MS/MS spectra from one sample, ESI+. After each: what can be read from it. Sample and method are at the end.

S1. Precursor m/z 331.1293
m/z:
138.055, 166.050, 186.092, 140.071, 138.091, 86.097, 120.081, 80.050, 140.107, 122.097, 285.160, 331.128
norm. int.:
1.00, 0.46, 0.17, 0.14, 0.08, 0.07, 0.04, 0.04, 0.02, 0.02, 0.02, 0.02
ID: Likely formula C17H18N2O5 ([M+H]+, ion C17H19N2O5+). Class: Carboxylic acids and derivatives. Confidence 0.96. Eluted at 309 s.
Fragment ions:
  80.050 = C5H6N+
  86.097 = C5H12N+
  120.081 = C8H10N+
  138.055 = C7H8NO2+
  138.091 = C8H12NO+
  140.071 = C7H10NO2+
  166.050 = C8H8NO3+
  186.092 = C12H12NO+
  331.128 = precursor

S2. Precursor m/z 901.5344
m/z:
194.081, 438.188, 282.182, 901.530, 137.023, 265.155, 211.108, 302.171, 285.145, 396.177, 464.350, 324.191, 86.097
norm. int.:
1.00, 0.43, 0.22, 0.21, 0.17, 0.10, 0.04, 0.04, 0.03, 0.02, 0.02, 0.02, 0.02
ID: Unknown. Eluted at 310 s.

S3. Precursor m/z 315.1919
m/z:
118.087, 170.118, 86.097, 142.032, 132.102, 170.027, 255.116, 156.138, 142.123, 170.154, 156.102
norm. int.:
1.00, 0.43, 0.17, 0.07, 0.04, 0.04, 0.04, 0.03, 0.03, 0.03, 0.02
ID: Likely formula C15H26N2O5 ([M+H]+, ion C15H27N2O5+). Class: Carboxylic acids and derivatives. Confidence 0.96. Eluted at 303 s.
Fragment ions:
  86.097 = C5H12N+
  118.087 = C5H12NO2+
  132.102 = C6H14NO2+
  170.118 = C9H16NO2+

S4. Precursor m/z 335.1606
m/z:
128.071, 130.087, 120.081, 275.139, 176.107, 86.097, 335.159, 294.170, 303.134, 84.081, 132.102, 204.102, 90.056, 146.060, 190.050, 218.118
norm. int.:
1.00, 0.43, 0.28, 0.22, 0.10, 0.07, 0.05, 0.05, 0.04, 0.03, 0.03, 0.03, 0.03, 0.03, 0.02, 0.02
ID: Likely formula C17H22N2O5 ([M+H]+, ion C17H23N2O5+). Class: Carboxylic acids and derivatives. Confidence 0.87. Eluted at 311 s.
Fragment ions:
  86.097 = C5H12N+
  120.081 = C8H10N+
  128.071 = C6H10NO2+
  130.087 = C6H12NO2+
  176.107 = C11H14NO+
  275.139 = C15H19N2O3+
  303.134 = C16H19N2O4+
  335.159 = precursor

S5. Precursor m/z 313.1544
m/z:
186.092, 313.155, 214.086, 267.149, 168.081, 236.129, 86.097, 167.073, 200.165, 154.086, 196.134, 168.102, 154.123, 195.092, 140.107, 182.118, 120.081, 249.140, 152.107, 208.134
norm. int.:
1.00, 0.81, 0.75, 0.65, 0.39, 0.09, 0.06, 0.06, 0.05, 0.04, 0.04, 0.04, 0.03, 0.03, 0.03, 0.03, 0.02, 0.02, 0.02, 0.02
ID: Best ion formula, uncertain: C18H21N2O3+. This ion alone may not settle the call. Confidence 0.63. Eluted at 308 s.
Fragment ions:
  86.097 = C5H12N+
  154.086 = C8H12NO2+
  168.081 = C12H10N+
  186.092 = C12H12NO+
  214.086 = C13H12NO2+
  236.129 = C13H18NO3+
  267.149 = C17H19N2O+
  313.155 = precursor

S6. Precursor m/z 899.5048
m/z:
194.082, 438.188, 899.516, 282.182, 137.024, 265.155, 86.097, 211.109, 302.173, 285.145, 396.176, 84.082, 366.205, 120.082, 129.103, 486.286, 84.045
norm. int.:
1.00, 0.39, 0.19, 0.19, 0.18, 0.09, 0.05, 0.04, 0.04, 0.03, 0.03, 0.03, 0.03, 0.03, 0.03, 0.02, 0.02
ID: Not annotated. Eluted at 305 s.

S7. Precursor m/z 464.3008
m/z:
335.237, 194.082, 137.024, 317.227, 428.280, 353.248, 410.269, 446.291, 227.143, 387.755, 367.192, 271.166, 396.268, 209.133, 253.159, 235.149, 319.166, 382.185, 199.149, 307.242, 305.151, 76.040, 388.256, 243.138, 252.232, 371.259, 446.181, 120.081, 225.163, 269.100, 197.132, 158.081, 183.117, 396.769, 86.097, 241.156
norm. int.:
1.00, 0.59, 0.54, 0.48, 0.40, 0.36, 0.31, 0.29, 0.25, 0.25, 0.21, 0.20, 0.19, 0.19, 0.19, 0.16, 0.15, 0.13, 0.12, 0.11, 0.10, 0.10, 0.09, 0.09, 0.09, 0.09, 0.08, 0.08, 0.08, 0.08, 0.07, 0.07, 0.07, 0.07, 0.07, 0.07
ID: The ion is C26H42NO6+. Confidence 1.00. Eluted at 305 s.
Fragment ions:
  76.040 = C2H6NO2+
  86.097 = C5H12N+
  120.081 = C8H10N+
  137.024 = C7H5O3+
  158.081 = C7H12NO3+
  183.117 = C14H15+
  194.082 = C10H12NO3+
  197.132 = C15H17+
  199.149 = C15H19+
  209.133 = C16H17+
  227.143 = C16H19O+
  235.149 = C18H19+
  243.138 = C16H19O2+
  252.232 = C16H30NO+
  253.159 = C18H21O+
  307.242 = C23H31+
  317.227 = C24H29+
  335.237 = C24H31O+
  353.248 = C24H33O2+
  371.259 = C24H35O3+
  410.269 = C26H36NO3+
  428.280 = C26H38NO4+
  446.291 = C26H40NO5+

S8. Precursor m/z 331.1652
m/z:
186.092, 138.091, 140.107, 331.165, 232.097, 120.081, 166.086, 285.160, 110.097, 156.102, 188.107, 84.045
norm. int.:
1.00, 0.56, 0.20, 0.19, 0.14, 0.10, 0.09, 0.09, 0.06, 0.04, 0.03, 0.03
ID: The ion is C18H23N2O4+. Class: Carboxylic acids and derivatives. Confidence 1.00. Eluted at 298 s.
Fragment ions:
  110.097 = C7H12N+
  120.081 = C8H10N+
  138.091 = C8H12NO+
  140.107 = C8H14NO+
  166.086 = C9H12NO2+
  186.092 = C12H12NO+
  232.097 = C13H14NO3+
  285.160 = C17H21N2O2+
  331.165 = precursor

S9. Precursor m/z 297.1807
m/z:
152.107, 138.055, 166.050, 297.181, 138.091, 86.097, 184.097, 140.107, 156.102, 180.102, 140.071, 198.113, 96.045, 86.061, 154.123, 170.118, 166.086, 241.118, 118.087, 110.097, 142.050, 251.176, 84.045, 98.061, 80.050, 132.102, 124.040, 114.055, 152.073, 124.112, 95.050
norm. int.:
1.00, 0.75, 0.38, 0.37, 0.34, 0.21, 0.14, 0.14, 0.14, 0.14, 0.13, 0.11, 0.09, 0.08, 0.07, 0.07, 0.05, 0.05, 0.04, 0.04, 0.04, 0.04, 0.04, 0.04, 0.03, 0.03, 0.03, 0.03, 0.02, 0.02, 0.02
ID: Best ion formula, uncertain: C15H25N2O4+. Confidence 0.82. Eluted at 297 s.
Fragment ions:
  86.061 = C4H8NO+
  86.097 = C5H12N+
  96.045 = C5H6NO+
  118.087 = C5H12NO2+
  138.055 = C7H8NO2+
  138.091 = C8H12NO+
  140.071 = C7H10NO2+
  140.107 = C8H14NO+
  152.107 = C9H14NO+
  154.123 = C9H16NO+
  156.102 = C8H14NO2+
  166.050 = C8H8NO3+
  166.086 = C9H12NO2+
  170.118 = C9H16NO2+
  180.102 = C10H14NO2+
  184.097 = C9H14NO3+
  198.113 = C10H16NO3+
  241.118 = C11H17N2O4+
  297.181 = precursor

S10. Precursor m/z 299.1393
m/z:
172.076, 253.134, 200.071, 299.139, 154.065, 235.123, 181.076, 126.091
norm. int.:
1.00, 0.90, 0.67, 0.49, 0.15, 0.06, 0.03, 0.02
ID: Likely formula C17H18N2O3 ([M+H]+, ion C17H19N2O3+). Class: Carboxylic acids and derivatives. Confidence 1.00. Eluted at 300 s.
Fragment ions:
  154.065 = C11H8N+
  172.076 = C11H10NO+
  200.071 = C12H10NO2+
  235.123 = C16H15N2+
  253.134 = C16H17N2O+
  299.139 = precursor
Chance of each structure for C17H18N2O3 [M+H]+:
  CC(C)C(NC(=O)c1cccc(-c2ccccc2)n1)C(=O)O (in silico) (0.13)
  not listed (0.87)

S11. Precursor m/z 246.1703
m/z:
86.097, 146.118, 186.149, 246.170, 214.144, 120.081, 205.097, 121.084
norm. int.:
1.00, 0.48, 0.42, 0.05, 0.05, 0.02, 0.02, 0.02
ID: The ion is C12H24NO4+. Class: Carboxylic acids and derivatives. Confidence 1.00. Eluted at 305 s.
Fragment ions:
  86.097 = C5H12N+
  146.118 = C7H16NO2+
  186.149 = C10H20NO2+
  214.144 = C11H20NO3+
  246.170 = precursor

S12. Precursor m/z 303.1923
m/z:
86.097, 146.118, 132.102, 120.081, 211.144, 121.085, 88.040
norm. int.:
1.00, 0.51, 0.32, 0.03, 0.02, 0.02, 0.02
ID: Likely formula C14H26N2O5 ([M+H]+, ion C14H27N2O5+). Class: Carboxylic acids and derivatives. Confidence 0.97. Eluted at 304 s.
Fragment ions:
  86.097 = C5H12N+
  132.102 = C6H14NO2+
  146.118 = C7H16NO2+

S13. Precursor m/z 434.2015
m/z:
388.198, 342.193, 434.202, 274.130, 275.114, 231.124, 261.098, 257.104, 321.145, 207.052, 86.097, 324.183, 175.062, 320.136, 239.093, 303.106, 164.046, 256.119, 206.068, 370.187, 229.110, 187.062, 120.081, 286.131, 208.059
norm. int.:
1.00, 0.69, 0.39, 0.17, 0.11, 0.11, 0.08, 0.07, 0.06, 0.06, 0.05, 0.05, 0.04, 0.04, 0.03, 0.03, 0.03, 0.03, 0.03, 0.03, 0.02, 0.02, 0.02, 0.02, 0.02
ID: No confident match or formula. Eluted at 296 s.

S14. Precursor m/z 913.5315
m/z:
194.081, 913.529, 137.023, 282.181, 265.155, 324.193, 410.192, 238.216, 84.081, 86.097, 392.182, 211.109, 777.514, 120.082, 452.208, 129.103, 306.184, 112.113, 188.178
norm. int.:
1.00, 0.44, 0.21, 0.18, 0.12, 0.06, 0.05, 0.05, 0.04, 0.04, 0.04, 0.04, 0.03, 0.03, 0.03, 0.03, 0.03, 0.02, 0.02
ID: No confident match or formula. Eluted at 295 s.

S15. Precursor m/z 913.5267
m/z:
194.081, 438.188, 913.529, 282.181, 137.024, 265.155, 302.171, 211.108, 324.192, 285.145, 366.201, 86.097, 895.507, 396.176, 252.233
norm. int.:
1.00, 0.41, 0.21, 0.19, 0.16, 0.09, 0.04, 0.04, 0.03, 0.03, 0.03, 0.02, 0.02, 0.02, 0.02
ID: Unassigned. Eluted at 311 s.

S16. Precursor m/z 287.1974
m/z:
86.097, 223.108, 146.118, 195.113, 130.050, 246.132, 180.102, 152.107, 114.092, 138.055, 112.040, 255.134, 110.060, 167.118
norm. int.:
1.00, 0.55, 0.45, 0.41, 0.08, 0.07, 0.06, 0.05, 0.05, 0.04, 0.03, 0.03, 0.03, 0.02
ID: Likely formula C14H26N2O4 ([M+H]+, ion C14H27N2O4+). Confidence 0.96. Eluted at 300 s.
Fragment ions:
  86.097 = C5H12N+
  114.092 = C6H12NO+
  130.050 = C5H8NO3+
  146.118 = C7H16NO2+
  152.107 = C9H14NO+

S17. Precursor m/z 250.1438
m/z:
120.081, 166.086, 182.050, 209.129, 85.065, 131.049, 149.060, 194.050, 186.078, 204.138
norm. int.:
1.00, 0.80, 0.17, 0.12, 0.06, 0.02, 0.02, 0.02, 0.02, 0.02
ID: The ion is C14H20NO3+. Class: Carboxylic acids and derivatives. Confidence 1.00. Eluted at 297 s.
Fragment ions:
  85.065 = C5H9O+
  120.081 = C8H10N+
  166.086 = C9H12NO2+

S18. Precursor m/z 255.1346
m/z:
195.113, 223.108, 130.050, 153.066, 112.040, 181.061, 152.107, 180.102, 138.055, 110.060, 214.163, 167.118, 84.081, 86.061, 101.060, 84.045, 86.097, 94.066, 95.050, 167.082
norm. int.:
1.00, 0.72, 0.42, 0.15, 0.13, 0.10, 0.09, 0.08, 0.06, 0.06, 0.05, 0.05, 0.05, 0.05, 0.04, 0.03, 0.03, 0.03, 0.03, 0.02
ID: Best ion formula, uncertain: C12H19N2O4+. Confidence 0.51. Eluted at 299 s.
Fragment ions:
  84.081 = C5H10N+
  86.061 = C4H8NO+
  101.060 = C5H9O2+
  110.060 = C6H8NO+
  112.040 = C5H6NO2+
  130.050 = C5H8NO3+
  138.055 = C7H8NO2+
  152.107 = C9H14NO+
  153.066 = C7H9N2O2+
  167.118 = C9H15N2O+
  180.102 = C10H14NO2+
  181.061 = C8H9N2O3+
  195.113 = C10H15N2O2+
  223.108 = C11H15N2O3+

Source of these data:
Organism or sample type: Alteromonas
Instrument: Q Exactive
Sample: medium: iron-supplemented medium; extract: PPL SPE, acidified to pH 2; genotype: wild type
Data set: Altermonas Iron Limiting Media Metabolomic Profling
